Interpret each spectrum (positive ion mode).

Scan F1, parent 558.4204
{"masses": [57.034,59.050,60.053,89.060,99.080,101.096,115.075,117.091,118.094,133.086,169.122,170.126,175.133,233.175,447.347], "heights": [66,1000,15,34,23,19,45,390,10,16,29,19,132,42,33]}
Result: Best structure, with high confidence: PPG (9), CC(O)COC(C)COC(C)COC(C)COC(C)COC(C)COC(C)COC(C)COC(C)CO (C27H56O10, [M+NH4]+). Likely class: Organooxygen compounds. Retention time: 293 s.
Chance of each structure for C27H56O10 [M+NH4]+: 0.97 PPG (9), CC(O)COC(C)COC(C)COC(C)COC(C)COC(C)COC(C)COC(C)COC(C)CO | 0.03 not listed

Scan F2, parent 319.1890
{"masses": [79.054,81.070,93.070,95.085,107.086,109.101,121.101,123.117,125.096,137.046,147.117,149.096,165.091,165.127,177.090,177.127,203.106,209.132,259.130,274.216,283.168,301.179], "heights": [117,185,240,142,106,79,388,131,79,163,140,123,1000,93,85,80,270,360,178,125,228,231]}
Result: Composition C19H27O4+; not identified further. Retention time: 294 s.

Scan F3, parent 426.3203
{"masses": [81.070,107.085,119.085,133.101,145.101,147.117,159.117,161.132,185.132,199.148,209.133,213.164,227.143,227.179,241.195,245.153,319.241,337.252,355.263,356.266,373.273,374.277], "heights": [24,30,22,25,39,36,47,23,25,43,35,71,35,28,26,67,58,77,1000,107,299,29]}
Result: Neutral formula C24H40O5 ([M+NH4]+); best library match cholic acid, SMILES CC(CCC(=O)O)C1CCC2C3C(O)CC4CC(O)CCC4(C)C3CC(O)C12C. Class: Lipids and lipid-like molecules > Steroids and steroid derivatives. Retention time: 294 s.

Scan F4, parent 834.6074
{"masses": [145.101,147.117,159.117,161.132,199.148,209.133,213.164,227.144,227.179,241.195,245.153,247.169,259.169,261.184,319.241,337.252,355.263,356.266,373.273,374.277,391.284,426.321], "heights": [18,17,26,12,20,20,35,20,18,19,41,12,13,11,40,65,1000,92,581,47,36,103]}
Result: Composition C48H84NO10+; not identified further. Retention time: 295 s.

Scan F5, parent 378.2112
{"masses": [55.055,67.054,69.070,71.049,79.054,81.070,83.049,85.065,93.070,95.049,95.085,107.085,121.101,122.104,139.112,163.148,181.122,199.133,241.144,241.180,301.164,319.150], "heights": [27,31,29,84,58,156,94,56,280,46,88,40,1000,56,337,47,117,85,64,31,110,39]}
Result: Ion C17H32NO8+, likely [M+NH4]+ of C17H28O8; structure open. Likely class: Carboxylic acids and derivatives. Retention time: 298 s.
Chance of each structure for C17H28O8 [M+NH4]+: 0.10 4,6,8-triacetyloxynonan-2-yl acetate, CC(=O)OC(C)CC(CC(CC(C)OC(C)=O)OC(C)=O)OC(C)=O | 0.09 [(2R,3R,4R,5S)-3,4,5-triacetyloxynonan-2-yl] acetate, CCCCC(OC(C)=O)C(OC(C)=O)C(OC(C)=O)C(C)OC(C)=O | 0.03 [5-acetyloxy-3,3-bis(2-acetyloxyethyl)pentyl] acetate, CC(=O)OCCC(CCOC(C)=O)(CCOC(C)=O)CCOC(C)=O | 0.78 not listed

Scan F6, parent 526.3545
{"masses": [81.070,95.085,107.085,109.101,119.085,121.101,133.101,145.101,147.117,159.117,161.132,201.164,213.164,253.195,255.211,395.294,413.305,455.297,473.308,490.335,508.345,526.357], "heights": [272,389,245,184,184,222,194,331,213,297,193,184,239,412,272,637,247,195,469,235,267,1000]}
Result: Ion formula probably C29H52NO5S+. Retention time: 299 s.

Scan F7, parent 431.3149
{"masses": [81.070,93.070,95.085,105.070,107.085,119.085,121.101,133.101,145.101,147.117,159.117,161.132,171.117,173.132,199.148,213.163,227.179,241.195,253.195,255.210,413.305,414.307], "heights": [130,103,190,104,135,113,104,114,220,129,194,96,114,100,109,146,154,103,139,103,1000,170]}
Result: Composition C27H43O4+; not identified further. Likely class: Steroids and steroid derivatives. Retention time: 300 s.

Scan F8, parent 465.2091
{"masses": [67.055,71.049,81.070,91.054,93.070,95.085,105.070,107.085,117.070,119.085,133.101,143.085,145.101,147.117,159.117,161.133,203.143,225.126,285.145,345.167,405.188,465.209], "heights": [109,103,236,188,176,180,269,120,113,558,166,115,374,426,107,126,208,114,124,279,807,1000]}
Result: Ion C22H34NaO9+, likely [M+Na]+ of C22H34O9; structure open. Retention time: 300 s.

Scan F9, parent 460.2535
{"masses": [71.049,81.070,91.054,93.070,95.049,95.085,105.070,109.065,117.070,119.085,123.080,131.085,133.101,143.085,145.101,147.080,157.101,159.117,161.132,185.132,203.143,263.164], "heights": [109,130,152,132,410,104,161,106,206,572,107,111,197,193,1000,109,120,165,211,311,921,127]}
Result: Ion C22H38NO9+, likely [M+NH4]+ of C22H34O9; structure open. Retention time: 302 s.

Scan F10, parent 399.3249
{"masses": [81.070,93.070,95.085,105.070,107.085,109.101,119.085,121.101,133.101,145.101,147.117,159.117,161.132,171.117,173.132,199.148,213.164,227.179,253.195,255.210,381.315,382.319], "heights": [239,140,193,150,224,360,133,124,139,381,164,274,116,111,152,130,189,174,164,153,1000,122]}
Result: Composition C27H43O2+; not identified further. Likely class: Steroids and steroid derivatives. Retention time: 303 s.

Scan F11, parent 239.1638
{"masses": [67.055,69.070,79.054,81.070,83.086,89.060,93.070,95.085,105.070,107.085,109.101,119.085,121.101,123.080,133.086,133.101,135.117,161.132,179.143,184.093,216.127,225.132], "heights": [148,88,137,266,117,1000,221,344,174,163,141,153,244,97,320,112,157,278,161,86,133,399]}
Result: Ion C14H23O3+, likely [M+H]+ of C14H22O3; structure open. Retention time: 305 s.

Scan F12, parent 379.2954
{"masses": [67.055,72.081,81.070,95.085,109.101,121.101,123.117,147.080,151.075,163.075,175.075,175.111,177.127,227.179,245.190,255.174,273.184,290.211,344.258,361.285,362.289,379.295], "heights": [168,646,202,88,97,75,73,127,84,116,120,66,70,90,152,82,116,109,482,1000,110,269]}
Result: Ion C22H39N2O3+, likely [M+H]+ of C22H38N2O3; structure open. Retention time: 305 s.

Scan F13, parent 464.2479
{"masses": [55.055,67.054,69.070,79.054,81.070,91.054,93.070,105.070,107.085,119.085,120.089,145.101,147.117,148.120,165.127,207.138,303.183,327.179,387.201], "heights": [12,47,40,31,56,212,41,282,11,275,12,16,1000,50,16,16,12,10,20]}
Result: Ion C21H38NO10+, likely [M+NH4]+ of C21H34O10; structure open. Likely class: Carboxylic acids and derivatives. Retention time: 306 s.

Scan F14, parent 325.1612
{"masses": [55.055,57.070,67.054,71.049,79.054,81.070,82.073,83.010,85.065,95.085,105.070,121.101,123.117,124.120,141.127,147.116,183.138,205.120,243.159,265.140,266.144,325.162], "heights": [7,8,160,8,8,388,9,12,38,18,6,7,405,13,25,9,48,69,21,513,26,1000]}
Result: Ion C15H26NaO6+, likely [M+Na]+ of C15H26O6; structure open. Likely class: Carboxylic acids and derivatives. Retention time: 308 s.
Chance of each structure for C15H26O6 [M+Na]+: 0.05 (3,6-diacetyloxy-2,4-dimethylheptyl) acetate, CC(=O)OCC(C)C(OC(C)=O)C(C)CC(C)OC(C)=O | 0.04 [(3R,4S,6R)-4,6-diacetyloxy-7-methyloctan-3-yl] acetate, CCC(OC(C)=O)C(CC(OC(C)=O)C(C)C)OC(C)=O | 0.03 CCCCCC(OC(C)=O)C(CCOC(C)=O)OC(C)=O (in silico) | 0.88 not listed

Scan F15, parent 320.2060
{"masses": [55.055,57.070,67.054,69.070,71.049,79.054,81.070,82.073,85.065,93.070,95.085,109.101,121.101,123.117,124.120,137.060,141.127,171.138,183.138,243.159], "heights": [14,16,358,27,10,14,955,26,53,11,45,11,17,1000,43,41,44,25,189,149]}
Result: Ion C15H30NO6+, likely [M+NH4]+ of C15H26O6; structure open. Retention time: 308 s.
Chance of each structure for C15H26O6 [M+NH4]+: 0.32 2,2-bis(acetyloxymethyl)heptyl acetate, CCCCCC(COC(C)=O)(COC(C)=O)COC(C)=O | 0.04 (6,7-diacetyloxy-5-ethylheptyl) acetate, CCC(CCCCOC(C)=O)C(COC(C)=O)OC(C)=O | 0.04 CCCCCCC(OC(C)=O)C(COC(C)=O)OC(C)=O (in silico) | 0.60 not listed

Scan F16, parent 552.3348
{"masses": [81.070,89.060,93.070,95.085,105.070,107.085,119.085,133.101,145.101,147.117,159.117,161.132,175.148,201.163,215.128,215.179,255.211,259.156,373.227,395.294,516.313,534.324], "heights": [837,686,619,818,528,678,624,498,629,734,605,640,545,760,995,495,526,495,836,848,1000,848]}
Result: Composition C30H50NO6S+; not identified further. Likely class: Steroids and steroid derivatives. Retention time: 309 s.

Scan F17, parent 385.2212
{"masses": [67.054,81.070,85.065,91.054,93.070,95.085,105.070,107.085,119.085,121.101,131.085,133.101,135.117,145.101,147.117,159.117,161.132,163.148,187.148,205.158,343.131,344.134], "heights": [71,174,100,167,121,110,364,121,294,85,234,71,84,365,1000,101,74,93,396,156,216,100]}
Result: Ion C20H33O7+, likely [M+H]+ of C20H32O7; structure open. Retention time: 310 s.

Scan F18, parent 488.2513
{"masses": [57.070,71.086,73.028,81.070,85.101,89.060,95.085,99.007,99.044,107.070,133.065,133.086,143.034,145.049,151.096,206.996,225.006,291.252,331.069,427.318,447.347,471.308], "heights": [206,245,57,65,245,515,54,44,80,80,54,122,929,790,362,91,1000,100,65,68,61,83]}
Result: Ion C20H42NO10S+, likely [M+NH4]+ of C20H38O10S; structure open. Likely class: Fatty Acyls. Retention time: 311 s.
Chance of each structure for C20H38O10S [M+NH4]+: 0.08 CCCCCCCCCCOCCOCCOCCOC(=O)CC(C(=O)O)S(=O)(=O)O (in silico) | 0.06 CCCCCCCCCCOCCOCCOCCOC(=O)C(CC(=O)O)S(=O)(=O)O (in silico) | 0.86 not listed

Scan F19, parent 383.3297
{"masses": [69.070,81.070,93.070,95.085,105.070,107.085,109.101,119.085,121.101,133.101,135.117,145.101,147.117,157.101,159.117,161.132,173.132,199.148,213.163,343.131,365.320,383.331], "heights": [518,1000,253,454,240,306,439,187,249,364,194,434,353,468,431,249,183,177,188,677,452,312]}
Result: Composition C27H43O+; not identified further. Likely class: Steroids and steroid derivatives. Retention time: 313 s.

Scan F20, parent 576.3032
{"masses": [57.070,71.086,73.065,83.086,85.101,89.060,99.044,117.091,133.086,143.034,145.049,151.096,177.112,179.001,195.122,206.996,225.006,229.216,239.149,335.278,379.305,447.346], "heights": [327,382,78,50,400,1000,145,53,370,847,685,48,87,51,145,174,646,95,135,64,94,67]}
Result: Ion C24H50NO12S+, likely [M+NH4]+ of C24H46O12S; structure open. Retention time: 313 s.

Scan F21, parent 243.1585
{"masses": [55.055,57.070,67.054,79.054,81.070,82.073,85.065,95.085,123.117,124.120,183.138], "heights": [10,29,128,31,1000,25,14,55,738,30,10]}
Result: Ion C13H23O4+, likely [M+H]+ of C13H22O4; structure open. Retention time: 314 s.

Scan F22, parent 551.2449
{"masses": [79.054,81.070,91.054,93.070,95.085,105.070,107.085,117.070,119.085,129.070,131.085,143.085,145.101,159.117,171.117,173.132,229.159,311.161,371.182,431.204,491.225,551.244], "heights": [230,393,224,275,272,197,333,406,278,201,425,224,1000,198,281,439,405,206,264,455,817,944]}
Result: Ion C26H40NaO11+, likely [M+Na]+ of C26H40O11; structure open. Retention time: 316 s.

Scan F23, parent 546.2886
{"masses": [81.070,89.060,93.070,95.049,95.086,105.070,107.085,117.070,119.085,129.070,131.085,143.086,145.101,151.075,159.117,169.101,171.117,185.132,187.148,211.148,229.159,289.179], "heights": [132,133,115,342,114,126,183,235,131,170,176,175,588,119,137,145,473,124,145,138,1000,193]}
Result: Ion C26H44NO11+, likely [M+NH4]+ of C26H40O11; structure open. Retention time: 317 s.

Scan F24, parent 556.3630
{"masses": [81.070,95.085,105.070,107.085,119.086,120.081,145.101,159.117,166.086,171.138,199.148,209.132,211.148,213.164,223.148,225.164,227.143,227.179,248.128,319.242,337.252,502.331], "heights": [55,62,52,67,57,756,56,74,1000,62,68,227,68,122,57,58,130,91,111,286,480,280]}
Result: Phe-CA, C33H49NO6, [M+H]+, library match (level 2). SMILES CC(CCC(=O)NC(Cc1ccccc1)C(=O)O)C1CCC2C3C(O)CC4CC(O)CCC4(C)C3CC(O)C12C. Retention time: 317 s.

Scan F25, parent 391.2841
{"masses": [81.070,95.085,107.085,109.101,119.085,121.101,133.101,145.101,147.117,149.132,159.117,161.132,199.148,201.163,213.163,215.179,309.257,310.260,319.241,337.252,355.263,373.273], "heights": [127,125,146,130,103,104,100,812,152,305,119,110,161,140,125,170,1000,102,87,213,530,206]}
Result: [M+H]+ of 12-Ketolithocholic acid (C24H38O4); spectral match. CC(CCC(=O)O)C1CCC2C3CCC4CC(O)CCC4(C)C3CC(=O)C12C. Compound class: Lipids and lipid-like molecules > Steroids and steroid derivatives. Retention time: 321 s.

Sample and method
Organism: Homo sapiens
MS platform: Q Exactive
Study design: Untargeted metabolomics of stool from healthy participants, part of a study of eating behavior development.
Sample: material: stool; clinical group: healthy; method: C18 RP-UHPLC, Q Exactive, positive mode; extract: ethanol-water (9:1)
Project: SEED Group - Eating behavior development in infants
